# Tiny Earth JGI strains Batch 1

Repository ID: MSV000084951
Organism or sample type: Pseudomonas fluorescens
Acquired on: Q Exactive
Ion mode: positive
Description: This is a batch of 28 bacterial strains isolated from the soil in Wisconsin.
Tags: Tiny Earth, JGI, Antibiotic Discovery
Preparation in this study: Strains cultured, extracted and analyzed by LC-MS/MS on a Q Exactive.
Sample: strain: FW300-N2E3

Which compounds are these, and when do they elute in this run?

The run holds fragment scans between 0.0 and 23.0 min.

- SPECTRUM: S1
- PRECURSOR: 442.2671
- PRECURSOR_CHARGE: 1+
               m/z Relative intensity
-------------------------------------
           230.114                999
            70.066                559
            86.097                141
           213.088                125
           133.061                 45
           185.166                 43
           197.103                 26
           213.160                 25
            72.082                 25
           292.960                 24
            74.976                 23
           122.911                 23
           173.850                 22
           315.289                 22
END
Ion C20H36N5O6+, likely [M+H]+ of C20H35N5O6; structure open. Observed at 3.5 min.
Structure candidates for C20H35N5O6 [M+H]+, most likely first: CC(C)CC(N)C(=O)NC(C(=O)N1CCCC1C(=O)NC(CC(N)=O)C(=O)O)C(C)C (in silico), p=7%; CCC(C)C(N)C(=O)NC(C(=O)N1CCCC1C(=O)NC(CC(N)=O)C(=O)O)C(C)C (in silico), p=4%; something else, p=89%
Assigned peaks: 230.114 = C9H16N3O4+; 213.088 = C9H13N2O4+; 185.166 = C10H21N2O+; 133.061 = C4H9N2O3+; 86.097 = C5H12N+; 70.066 = C4H8N+

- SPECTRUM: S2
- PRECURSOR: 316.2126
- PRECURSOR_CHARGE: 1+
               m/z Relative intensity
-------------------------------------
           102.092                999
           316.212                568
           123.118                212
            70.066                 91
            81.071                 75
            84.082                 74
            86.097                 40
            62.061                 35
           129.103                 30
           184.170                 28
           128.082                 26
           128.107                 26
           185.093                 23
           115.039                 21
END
Ion C16H30NO5+, likely [M+H]+ of C16H29NO5; structure open. Likely class: Fatty Acyls. Observed at 4.3 min.
Structure candidates for C16H29NO5 [M+H]+, most likely first: COC(=O)CCC(=O)OCCN1C(C)(C)CC(O)CC1(C)C, p=8%; CC1(C)CC(OC(=O)CCCC(=O)O)CC(C)(C)N1CCO (in silico), p=4%; COC(=O)CCC(=O)OC1CC(C)(C)N(CCO)C(C)(C)C1 (in silico), p=4%; something else, p=84%
Assigned peaks: 316.212 = precursor; 123.118 = C9H15+; 102.092 = C5H12NO+; 84.082 = C5H10N+; 81.071 = C6H9+; 70.066 = C4H8N+

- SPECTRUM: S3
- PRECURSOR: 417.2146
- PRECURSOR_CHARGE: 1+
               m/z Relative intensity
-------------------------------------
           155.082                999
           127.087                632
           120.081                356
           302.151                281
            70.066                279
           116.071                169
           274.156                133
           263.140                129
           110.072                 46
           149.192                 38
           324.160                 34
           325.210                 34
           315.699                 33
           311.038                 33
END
Ion C21H29N4O5+, likely [M+H]+ of C21H28N4O5; structure open. Likely class: Polypeptides. Observed at 3.6 min.
Structure candidates for C21H28N4O5 [M+H]+, most likely first: NCC(=O)N1CCCC1C(=O)NC(Cc1ccccc1)C(=O)N1CCCC1C(=O)O (in silico), p=21%; something else, p=79%
Assigned peaks: 302.151 = C16H20N3O3+; 274.156 = C15H20N3O2+; 263.140 = C14H19N2O3+; 155.082 = C7H11N2O2+; 127.087 = C6H11N2O+; 120.081 = C8H10N+; 116.071 = C5H10NO2+; 110.072 = C5H8N3+; 70.066 = C4H8N+

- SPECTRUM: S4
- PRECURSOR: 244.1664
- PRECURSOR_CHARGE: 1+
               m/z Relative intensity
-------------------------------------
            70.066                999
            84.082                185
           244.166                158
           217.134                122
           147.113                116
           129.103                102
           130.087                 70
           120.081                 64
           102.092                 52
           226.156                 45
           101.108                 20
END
Ion C11H22N3O3+, likely [M+H]+ of C11H21N3O3; structure open. Likely class: Carboxylic acids and derivatives. Observed at 3.9 min.
Structure candidates for C11H21N3O3 [M+H]+, most likely first: Lysylproline, NCCCCC(N)C(=O)N1CCCC1C(=O)O, p=8%; prolyllysine, NCCCCC(NC(=O)C1CCCN1)C(=O)O, p=8%; something else, p=84%
Assigned peaks: 244.166 = precursor; 226.156 = C11H20N3O2+ (H2O lost); 147.113 = C6H15N2O2+ (C5H7NO lost); 130.087 = C6H12NO2+; 129.103 = C6H13N2O+; 120.081 = C8H10N+; 102.092 = C5H12NO+; 84.082 = C5H10N+; 70.066 = C4H8N+

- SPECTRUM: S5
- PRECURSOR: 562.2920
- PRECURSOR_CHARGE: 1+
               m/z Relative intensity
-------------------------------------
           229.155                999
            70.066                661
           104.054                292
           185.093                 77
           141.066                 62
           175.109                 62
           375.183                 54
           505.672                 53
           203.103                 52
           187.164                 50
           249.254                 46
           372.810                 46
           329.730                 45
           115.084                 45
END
Ion C24H44N5O8S+, likely [M+H]+ of C24H43N5O8S; structure open. Observed at 4.1 min.
Structure candidates for C24H43N5O8S [M+H]+, most likely first: CSCCC(NC(=O)C(NC(=O)C(N)C(C)O)C(C)O)C(=O)N1CCCC1C(=O)NC(CC(C)C)C(=O)O (in silico), p=7%; CCC(C)C(NC(=O)C1CCCN1C(=O)C(CCSC)NC(=O)C(NC(=O)C(N)C(C)O)C(C)O)C(=O)O (in silico), p=5%; something else, p=88%
Assigned peaks: 375.183 = C21H27O6+; 229.155 = C11H21N2O3+; 203.103 = C8H15N2O4+; 185.093 = C8H13N2O3+; 175.109 = C7H15N2O3+; 141.066 = C6H9N2O2+; 104.054 = C4H10NS+; 70.066 = C4H8N+

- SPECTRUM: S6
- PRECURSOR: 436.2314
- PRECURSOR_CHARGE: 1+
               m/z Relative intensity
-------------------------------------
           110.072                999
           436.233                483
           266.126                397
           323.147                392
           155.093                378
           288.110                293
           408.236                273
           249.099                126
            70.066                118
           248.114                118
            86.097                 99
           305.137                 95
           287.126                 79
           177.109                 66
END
Ion C19H30N7O5+, likely [M+H]+ of C19H29N7O5; structure open. Observed at 4.1 min.
Assigned peaks: 436.233 = precursor; 408.236 = C18H30N7O4+ (CO lost); 323.147 = C13H19N6O4+; 305.137 = C13H17N6O3+; 288.110 = C13H14N5O3+; 287.126 = C13H15N6O2+; 266.126 = C11H16N5O3+; 249.099 = C11H13N4O3+; 248.114 = C11H14N5O2+; 155.093 = C6H11N4O+; 110.072 = C5H8N3+; 86.097 = C5H12N+; 70.066 = C4H8N+

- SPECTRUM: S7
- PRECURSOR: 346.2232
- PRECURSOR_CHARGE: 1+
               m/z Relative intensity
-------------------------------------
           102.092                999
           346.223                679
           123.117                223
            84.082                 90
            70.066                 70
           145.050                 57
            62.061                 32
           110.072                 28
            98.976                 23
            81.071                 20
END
Ion C17H32NO6+, likely [M+H]+ of C17H31NO6; structure open. Observed at 3.8 min.
Structure candidates for C17H31NO6 [M+H]+, most likely first: CC1(C)CC(OC(=O)CCC(=O)OCCO)CC(C)(C)N1CCO (in silico), p=16%; CC1(C)CC(OCCOC(=O)CCC(=O)O)CC(C)(C)N1CCO (in silico), p=5%; something else, p=79%
Assigned peaks: 346.223 = precursor; 145.050 = C6H9O4+; 123.117 = C9H15+; 102.092 = C5H12NO+; 84.082 = C5H10N+; 70.066 = C4H8N+

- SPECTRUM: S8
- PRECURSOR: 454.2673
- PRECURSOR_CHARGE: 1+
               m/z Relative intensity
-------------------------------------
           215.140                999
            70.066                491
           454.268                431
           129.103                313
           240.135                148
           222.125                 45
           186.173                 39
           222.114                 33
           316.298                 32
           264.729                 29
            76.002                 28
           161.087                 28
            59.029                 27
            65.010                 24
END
Ion C21H36N5O6+, likely [M+H]+ of C21H35N5O6; structure open. Observed at 3.6 min.
Structure candidates for C21H35N5O6 [M+H]+, most likely first: CC(C)C(NC(=O)C1CCCN1C(=O)C(CCCCN)NC(=O)C1CCC(=O)N1)C(=O)O (in silico), p=21%; something else, p=79%
Assigned peaks: 454.268 = precursor; 240.135 = C11H18N3O3+; 222.125 = C11H16N3O2+; 215.140 = C10H19N2O3+; 129.103 = C6H13N2O+; 70.066 = C4H8N+

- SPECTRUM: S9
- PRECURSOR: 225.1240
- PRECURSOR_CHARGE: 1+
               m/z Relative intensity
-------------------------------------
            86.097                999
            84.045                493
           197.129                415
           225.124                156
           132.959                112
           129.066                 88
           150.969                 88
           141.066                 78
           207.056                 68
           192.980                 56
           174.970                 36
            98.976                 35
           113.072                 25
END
Composition C11H17N2O3+; not identified further. Likely class: Carboxylic acids and derivatives. Observed at 4.0 min.
Structure candidates, most likely first: Pyroglutamylleucine, CC(C)CC(NC(=O)C1CCC(=O)N1)C(=O)O as [M+H-H2O]+, p=14%; CC(C)CC1NC(=O)C(CCC(=O)O)NC1=O as [M+H-H2O]+, p=13%; CC(C)CC1NC(=O)C2CC(=O)CN2C1=O as [M+H]+ (in silico), p=3%; something else, p=70%
Assigned peaks: 225.124 = precursor; 197.129 = C10H17N2O2+ (CO lost); 141.066 = C6H9N2O2+ (C5H8O lost); 129.066 = C5H9N2O2+ (C6H8O lost); 86.097 = C5H12N+; 84.045 = C4H6NO+

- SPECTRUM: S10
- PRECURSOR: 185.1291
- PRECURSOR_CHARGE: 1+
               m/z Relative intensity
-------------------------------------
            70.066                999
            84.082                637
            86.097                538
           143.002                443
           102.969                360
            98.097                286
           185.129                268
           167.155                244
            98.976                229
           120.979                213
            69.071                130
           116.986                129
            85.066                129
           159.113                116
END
Composition C9H17N2O2+; not identified further. Observed at 4.0 min.
Assigned peaks: 185.129 = precursor; 159.113 = C7H15N2O2+ (C2H2 lost); 98.097 = C6H12N+ (C3H5NO2 lost); 86.097 = C5H12N+ (C4H5NO2 lost); 85.066 = C5H9O+; 84.082 = C5H10N+; 70.066 = C4H8N+; 69.071 = C5H9+

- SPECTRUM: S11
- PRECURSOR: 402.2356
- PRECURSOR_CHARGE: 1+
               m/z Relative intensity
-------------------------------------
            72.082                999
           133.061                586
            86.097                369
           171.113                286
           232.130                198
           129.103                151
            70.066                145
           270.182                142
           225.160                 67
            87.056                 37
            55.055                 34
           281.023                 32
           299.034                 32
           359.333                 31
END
Ion C17H32N5O6+, likely [M+H]+ of C17H31N5O6; structure open. Likely class: Polypeptides. Observed at 4.4 min.
Structure candidates for C17H31N5O6 [M+H]+, most likely first: CCC(C)C(N)C(=O)NCC(=O)NC(C(=O)NC(CC(N)=O)C(=O)O)C(C)C (in silico), p=10%; CC(C)CC(N)C(=O)NCC(=O)NC(C(=O)NC(CC(N)=O)C(=O)O)C(C)C (in silico), p=6%; something else, p=84%
Assigned peaks: 270.182 = C13H24N3O3+; 232.130 = C9H18N3O4+; 225.160 = C12H21N2O2+; 171.113 = C8H15N2O2+; 133.061 = C4H9N2O3+; 129.103 = C6H13N2O+; 86.097 = C5H12N+; 72.082 = C4H10N+; 70.066 = C4H8N+

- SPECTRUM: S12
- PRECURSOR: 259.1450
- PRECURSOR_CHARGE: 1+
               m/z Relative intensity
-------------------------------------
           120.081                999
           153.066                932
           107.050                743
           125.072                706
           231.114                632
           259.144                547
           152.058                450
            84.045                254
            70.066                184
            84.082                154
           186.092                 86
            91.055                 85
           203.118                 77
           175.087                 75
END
Composition C15H19N2O2+; not identified further. Observed at 3.0 min.
Assigned peaks: 259.144 = precursor; 231.114 = C13H15N2O2+ (C2H4 lost); 203.118 = C12H15N2O+ (C3H4O lost); 186.092 = C12H12NO+ (C3H7NO lost); 175.087 = C10H11N2O+ (C5H8O lost); 153.066 = C7H9N2O2+; 152.058 = C7H8N2O2+•; 125.072 = C6H9N2O+; 120.081 = C8H10N+; 107.050 = C7H7O+; 91.055 = C7H7+; 84.082 = C5H10N+; 84.045 = C4H6NO+; 70.066 = C4H8N+

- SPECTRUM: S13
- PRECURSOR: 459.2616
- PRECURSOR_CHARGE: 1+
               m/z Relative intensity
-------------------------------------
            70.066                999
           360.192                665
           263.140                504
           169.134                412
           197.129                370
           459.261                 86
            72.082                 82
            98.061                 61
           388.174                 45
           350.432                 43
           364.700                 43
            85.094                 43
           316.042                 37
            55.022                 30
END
Ion C24H35N4O5+, likely [M+H]+ of C24H34N4O5; structure open. Likely class: Polypeptides. Observed at 4.2 min.
Structure candidates for C24H34N4O5 [M+H]+, most likely first: CC(C)C(N)C(=O)N1CCCC1C(=O)N1CCCC1C(=O)NC(Cc1ccccc1)C(=O)O (in silico), p=22%; something else, p=78%
Assigned peaks: 459.261 = precursor; 360.192 = C19H26N3O4+ (C5H9NO lost); 263.140 = C14H19N2O3+; 197.129 = C10H17N2O2+; 169.134 = C9H17N2O+; 98.061 = C5H8NO+; 72.082 = C4H10N+; 70.066 = C4H8N+

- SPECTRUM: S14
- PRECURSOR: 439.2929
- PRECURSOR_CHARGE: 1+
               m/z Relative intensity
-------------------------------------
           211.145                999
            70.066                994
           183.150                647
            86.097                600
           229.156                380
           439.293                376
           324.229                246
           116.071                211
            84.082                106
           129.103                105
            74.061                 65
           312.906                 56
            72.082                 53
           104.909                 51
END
Ion C22H39N4O5+, likely [M+H]+ of C22H38N4O5; structure open. Likely class: Polypeptides. Observed at 3.9 min.
Structure candidates for C22H38N4O5 [M+H]+, most likely first: CC(C)CC(N)C(=O)N1CCCC1C(=O)N1CCCC1C(=O)NC(CC(C)C)C(=O)O, p=4%; CCC(C)C(NC(=O)C1CCCN1C(=O)C1CCCN1C(=O)C(N)CC(C)C)C(=O)O (in silico), p=4%; CCC(C)C(N)C(=O)N1CCCC1C(=O)N1CCCC1C(=O)NC(C(=O)O)C(C)CC (in silico), p=3%; CCC(C)C(N)C(=O)N1CCCC1C(=O)N1CCCC1C(=O)NC(CC(C)C)C(=O)O (in silico), p=3%; something else, p=86%
Assigned peaks: 439.293 = precursor; 324.229 = C17H30N3O3+; 229.156 = C11H21N2O3+; 211.145 = C11H19N2O2+; 183.150 = C10H19N2O+; 129.103 = C6H13N2O+; 116.071 = C5H10NO2+; 86.097 = C5H12N+; 84.082 = C5H10N+; 74.061 = C3H8NO+; 72.082 = C4H10N+; 70.066 = C4H8N+

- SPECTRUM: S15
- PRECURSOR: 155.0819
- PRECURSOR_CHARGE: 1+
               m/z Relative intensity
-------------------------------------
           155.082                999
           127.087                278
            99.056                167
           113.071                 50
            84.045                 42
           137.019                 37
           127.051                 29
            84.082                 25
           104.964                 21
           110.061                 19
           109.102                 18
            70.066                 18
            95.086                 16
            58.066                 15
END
Composition C7H11N2O2+; not identified further. Likely class: Carboxylic acids and derivatives. Observed at 4.4 min.
Assigned peaks: 155.082 = precursor; 127.087 = C6H11N2O+ (CO lost); 127.051 = C5H7N2O2+ (C2H4 lost); 113.071 = C5H9N2O+ (C2H2O lost); 110.061 = C6H8NO+ (CH3NO lost); 99.056 = C4H7N2O+ (C3H4O lost); 84.082 = C5H10N+ (C2HNO2 lost); 84.045 = C4H6NO+ (C3H5NO lost); 70.066 = C4H8N+ (C3H3NO2 lost); 58.066 = C3H8N+ (C4H3NO2 lost)

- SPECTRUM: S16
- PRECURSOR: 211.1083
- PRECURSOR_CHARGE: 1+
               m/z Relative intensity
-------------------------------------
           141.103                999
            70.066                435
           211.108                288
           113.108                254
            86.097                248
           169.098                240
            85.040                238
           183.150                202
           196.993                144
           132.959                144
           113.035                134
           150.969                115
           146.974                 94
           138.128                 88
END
Composition C10H15N2O3+; not identified further. Likely class: Carboxylic acids and derivatives. Observed at 3.3 min.
Assigned peaks: 211.108 = precursor; 169.098 = C8H13N2O2+ (C2H2O lost); 141.103 = C7H13N2O+ (C3H2O2 lost); 113.108 = C6H13N2+ (C4H2O3 lost); 113.035 = C4H5N2O2+ (C6H10O lost); 86.097 = C5H12N+; 85.040 = C3H5N2O+; 70.066 = C4H8N+

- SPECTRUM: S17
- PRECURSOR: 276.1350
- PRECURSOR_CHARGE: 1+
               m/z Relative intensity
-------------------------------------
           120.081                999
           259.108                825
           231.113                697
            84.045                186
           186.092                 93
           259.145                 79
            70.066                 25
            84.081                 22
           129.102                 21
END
Composition C14H18N3O3+; not identified further. Likely class: Carboxylic acids and derivatives. Observed at 3.4 min.
Structure candidates for C14H17N3O3 [M+H]+, most likely first: Cyclo(S-Phe-S-Gln), NC(=O)CCC1NC(=O)C(Cc2ccccc2)NC1=O, p=30%; something else, p=70%
Assigned peaks: 259.108 = C14H15N2O3+ (NH3 lost); 231.113 = C13H15N2O2+ (CH3NO lost); 186.092 = C12H12NO+ (C2H6N2O2 lost); 120.081 = C8H10N+; 84.045 = C4H6NO+

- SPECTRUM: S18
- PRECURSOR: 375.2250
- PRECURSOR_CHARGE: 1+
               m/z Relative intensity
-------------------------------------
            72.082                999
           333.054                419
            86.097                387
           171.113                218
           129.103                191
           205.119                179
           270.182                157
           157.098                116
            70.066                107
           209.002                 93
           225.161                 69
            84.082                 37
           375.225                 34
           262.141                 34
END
Ion C16H31N4O6+, likely [M+H]+ of C16H30N4O6; structure open. Likely class: Polypeptides. Observed at 4.5 min.
Assigned peaks: 375.225 = precursor; 270.182 = C13H24N3O3+; 225.161 = C12H21N2O2+; 205.119 = C8H17N2O4+; 171.113 = C8H15N2O2+; 157.098 = C7H13N2O2+; 129.103 = C6H13N2O+; 86.097 = C5H12N+; 72.082 = C4H10N+; 70.066 = C4H8N+

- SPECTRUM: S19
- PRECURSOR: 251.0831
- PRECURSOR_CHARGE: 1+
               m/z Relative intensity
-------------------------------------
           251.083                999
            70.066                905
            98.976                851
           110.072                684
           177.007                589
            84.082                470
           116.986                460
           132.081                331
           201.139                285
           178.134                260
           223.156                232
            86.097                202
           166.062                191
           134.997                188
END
Ion C10H16N2NaO2S+, likely [M+Na]+ of C10H16N2O2S; structure open. Likely class: Carboxylic acids and derivatives. Another ion of the same compound would help confirm this. Observed at 4.3 min.
Assigned peaks: 251.083 = precursor; 132.081 = C9H10N+; 86.097 = C5H12N+; 84.082 = C5H10N+; 70.066 = C4H8N+

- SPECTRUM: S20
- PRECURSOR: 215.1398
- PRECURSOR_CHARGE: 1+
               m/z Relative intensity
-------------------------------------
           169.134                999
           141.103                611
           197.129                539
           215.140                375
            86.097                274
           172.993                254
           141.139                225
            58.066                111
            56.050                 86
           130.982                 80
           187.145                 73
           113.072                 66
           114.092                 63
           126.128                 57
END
Ion C10H19N2O3+, likely [M+H]+ of C10H18N2O3; structure open. Observed at 3.4 min.
Structure candidates for C10H18N2O3 [M+H]+, most likely first: CC(C)CC1NC(=O)C(C(C)O)NC1=O, p=13%; 3-butan-2-yl-6-(1-hydroxyethyl)piperazine-2,5-dione, CCC(C)C1NC(=O)C(C(C)O)NC1=O (in silico), p=7%; CC(C)CC1NC(C(C)C(=O)O)NC1=O, p=3%; something else, p=77%
Assigned peaks: 215.140 = precursor; 197.129 = C10H17N2O2+ (H2O lost); 187.145 = C9H19N2O2+ (CO lost); 169.134 = C9H17N2O+ (CH2O2 lost); 141.139 = C8H17N2+ (C2H2O3 lost); 141.103 = C7H13N2O+ (C3H6O2 lost); 126.128 = C8H16N+ (C2H3NO3 lost); 114.092 = C6H12NO+; 113.072 = C5H9N2O+; 86.097 = C5H12N+; 58.066 = C3H8N+; 56.050 = C3H6N+

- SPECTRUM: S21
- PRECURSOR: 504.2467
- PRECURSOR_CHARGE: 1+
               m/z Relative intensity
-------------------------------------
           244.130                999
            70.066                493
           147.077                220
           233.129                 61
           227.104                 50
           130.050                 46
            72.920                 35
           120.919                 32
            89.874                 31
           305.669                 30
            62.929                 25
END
Ion C24H34N5O7+, likely [M+H]+ of C24H33N5O7; structure open. Likely class: Polypeptides. Observed at 3.3 min.
Structure candidates for C24H33N5O7 [M+H]+, most likely first: NC(=O)CCC(NC(=O)C1CCCN1C(=O)C(Cc1ccc(O)cc1)NC(=O)C1CCCN1)C(=O)O (in silico), p=23%; something else, p=77%
Assigned peaks: 244.130 = C10H18N3O4+; 233.129 = C13H17N2O2+; 227.104 = C10H15N2O4+; 147.077 = C5H11N2O3+; 130.050 = C5H8NO3+; 70.066 = C4H8N+

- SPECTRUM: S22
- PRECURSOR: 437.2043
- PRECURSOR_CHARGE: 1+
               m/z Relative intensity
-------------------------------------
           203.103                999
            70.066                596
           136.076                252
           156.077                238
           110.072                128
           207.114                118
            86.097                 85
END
Ion C20H29N4O7+, likely [M+H]+ of C20H28N4O7; structure open. Likely class: Polypeptides. Observed at 3.2 min.
Structure candidates for C20H28N4O7 [M+H]+, most likely first: CC(NC(=O)C(N)Cc1ccc(O)cc1)C(=O)N1CCCC1C(=O)NC(CO)C(=O)O (in silico), p=10%; CC(N)C(=O)NC(Cc1ccc(O)cc1)C(=O)N1CCCC1C(=O)NC(CO)C(=O)O (in silico), p=6%; something else, p=84%
Assigned peaks: 207.114 = C11H15N2O2+; 203.103 = C8H15N2O4+; 156.077 = C6H10N3O2+; 136.076 = C8H10NO+; 110.072 = C5H8N3+; 86.097 = C5H12N+; 70.066 = C4H8N+

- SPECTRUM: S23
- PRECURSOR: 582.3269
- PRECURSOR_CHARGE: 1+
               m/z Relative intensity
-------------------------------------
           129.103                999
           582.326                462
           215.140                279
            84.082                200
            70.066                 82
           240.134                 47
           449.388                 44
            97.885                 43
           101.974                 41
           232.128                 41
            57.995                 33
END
Ion C26H44N7O8+, likely [M+H]+ of C26H43N7O8; structure open. Observed at 3.6 min.
Structure candidates for C26H43N7O8 [M+H]+, most likely first: CC(C)C(NC(=O)C1CCCN1C(=O)C(CCCCN)NC(=O)C(CCC(N)=O)NC(=O)C1CCC(=O)N1)C(=O)O (in silico), p=21%; something else, p=79%
Assigned peaks: 582.326 = precursor; 215.140 = C10H19N2O3+; 129.103 = C6H13N2O+; 84.082 = C5H10N+; 70.066 = C4H8N+

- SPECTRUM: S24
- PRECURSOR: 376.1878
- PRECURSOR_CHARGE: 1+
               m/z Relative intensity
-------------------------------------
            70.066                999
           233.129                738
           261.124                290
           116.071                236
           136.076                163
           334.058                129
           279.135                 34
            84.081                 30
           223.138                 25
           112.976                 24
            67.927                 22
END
Ion C19H26N3O5+, likely [M+H]+ of C19H25N3O5; structure open. Observed at 4.0 min.
Structure candidates for C19H25N3O5 [M+H]+, most likely first: Pro-Tyr-Pro, O=C(NC(Cc1ccc(O)cc1)C(=O)N1CCCC1C(=O)O)C1CCCN1, p=46%; Tyr-Pro-Pro, NC(Cc1ccc(O)cc1)C(=O)N1CCCC1C(=O)N1CCCC1C(=O)O, p=6%; something else, p=48%
Assigned peaks: 261.124 = C14H17N2O3+; 233.129 = C13H17N2O2+; 136.076 = C8H10NO+; 116.071 = C5H10NO2+; 70.066 = C4H8N+

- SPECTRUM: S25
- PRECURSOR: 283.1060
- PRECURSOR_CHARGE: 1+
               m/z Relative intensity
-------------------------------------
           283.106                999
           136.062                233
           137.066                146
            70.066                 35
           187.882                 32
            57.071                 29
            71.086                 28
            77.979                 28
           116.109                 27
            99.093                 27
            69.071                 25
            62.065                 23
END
[M+Na]+ of C14H16N2O3: cyclo(tyrosyl-prolyl), O=C1NC(Cc2ccc(O)cc2)C(=O)N2CCCC12, or an isomer much like it. Likely class: Carboxylic acids and derivatives. Another ion of the same compound would help confirm this. Observed at 3.3 min.
Assigned peaks: 283.106 = precursor; 99.093 = C5H11N2+; 71.086 = C5H11+; 70.066 = C4H8N+; 69.071 = C5H9+; 57.071 = C4H9+

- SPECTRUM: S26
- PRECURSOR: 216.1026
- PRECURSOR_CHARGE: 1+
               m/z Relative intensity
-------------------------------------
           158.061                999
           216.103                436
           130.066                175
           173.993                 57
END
Ion C13H14NO2+, likely [M+H]+ of C13H13NO2; structure open. Observed at 2.9 min.
Assigned peaks: 216.103 = precursor; 158.061 = C10H8NO+ (C3H6O lost); 130.066 = C9H8N+ (C4H6O2 lost)

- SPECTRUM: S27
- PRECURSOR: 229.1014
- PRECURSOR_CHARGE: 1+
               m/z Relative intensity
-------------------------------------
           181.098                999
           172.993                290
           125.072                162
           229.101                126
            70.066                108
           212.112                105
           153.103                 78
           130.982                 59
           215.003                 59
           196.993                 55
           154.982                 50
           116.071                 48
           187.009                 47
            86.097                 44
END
Ion C10H17N2O2S+, likely [M+H]+ of C10H16N2O2S; structure open. Likely class: Carboxylic acids and derivatives. Observed at 3.1 min.
Structure candidates for C10H16N2O2S [M+H]+, most likely first: cyclo(methionylpropyl), CSCCC1NC(=O)C2CCCN2C1=O, p=30%; something else, p=70%
Assigned peaks: 229.101 = precursor; 181.098 = C9H13N2O2+ (CH4S lost); 153.103 = C8H13N2O+ (C2H4OS lost); 125.072 = C6H9N2O+; 116.071 = C5H10NO2+; 86.097 = C5H12N+; 70.066 = C4H8N+

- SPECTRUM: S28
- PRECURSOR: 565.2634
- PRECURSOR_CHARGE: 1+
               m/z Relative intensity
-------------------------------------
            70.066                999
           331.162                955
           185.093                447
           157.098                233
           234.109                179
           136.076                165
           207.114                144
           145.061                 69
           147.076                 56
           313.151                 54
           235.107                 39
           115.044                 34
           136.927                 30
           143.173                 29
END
Ion C25H37N6O9+, likely [M+H]+ of C25H36N6O9; structure open. Likely class: Polypeptides. Observed at 4.2 min.
Structure candidates for C25H36N6O9 [M+H]+, most likely first: CC(N)C(=O)NC(Cc1ccc(O)cc1)C(=O)N1CCCC1C(=O)NC(CO)C(=O)NCC(=O)NC(C)C(=O)O (in silico), p=17%; something else, p=83%
Assigned peaks: 331.162 = C13H23N4O6+; 234.109 = C8H16N3O5+; 207.114 = C11H15N2O2+; 185.093 = C8H13N2O3+; 157.098 = C7H13N2O2+; 147.076 = C5H11N2O3+; 145.061 = C5H9N2O3+; 136.076 = C8H10NO+; 70.066 = C4H8N+
